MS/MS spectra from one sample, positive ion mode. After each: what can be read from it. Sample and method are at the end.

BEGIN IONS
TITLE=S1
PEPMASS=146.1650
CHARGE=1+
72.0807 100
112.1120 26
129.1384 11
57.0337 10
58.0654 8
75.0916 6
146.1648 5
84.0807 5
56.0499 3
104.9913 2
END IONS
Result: Level 2: spermidine | C7H19N3 | [M+H]+ | NCCCCNCCCN Regioisomers cannot be ruled out by MS2. Belongs to Organonitrogen compounds. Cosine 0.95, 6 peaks. Observed at 2.1 min. Energy setting: 40.
Peak assignments: m/z 146.1648 C7H20N3+ (precursor); m/z 129.1384 C7H17N2+; m/z 75.0916 C3H11N2+; m/z 72.0807 C4H10N+; m/z 58.0654 C3H8N+

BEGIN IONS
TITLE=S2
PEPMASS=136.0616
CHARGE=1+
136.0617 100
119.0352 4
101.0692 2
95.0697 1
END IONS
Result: The ion is C5H6N5+. Confidence 1.00. Observed at 2.2 min. Energy setting: 40.
Peak assignments: m/z 136.0617 C5H6N5+ (precursor); m/z 119.0352 C5H3N4+

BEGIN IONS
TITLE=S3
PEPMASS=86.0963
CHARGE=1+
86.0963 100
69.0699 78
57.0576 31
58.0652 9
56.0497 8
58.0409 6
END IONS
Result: The ion is C5H12N+. Confidence 1.00. Observed at 2.3 min. Energy setting: 40.
Peak assignments: m/z 86.0963 C5H12N+ (precursor); m/z 69.0699 C5H9+; m/z 58.0652 C3H8N+; m/z 56.0497 C3H6N+

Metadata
Source: Mus musculus
Instrument: Thermo Q Exactive Orbitrap
Sample metadata: material: embryonic stem cell derived eye organoids; extract: 80% methanol; genotype: wild type; treatment: none (no isotopic labeling); strain: Rx-GFP knock-in EB5 embryonic stem cell line; chromatography: HILIC; XBridge BEH Amide (100 x 3.0mm, 3.5um)
Title: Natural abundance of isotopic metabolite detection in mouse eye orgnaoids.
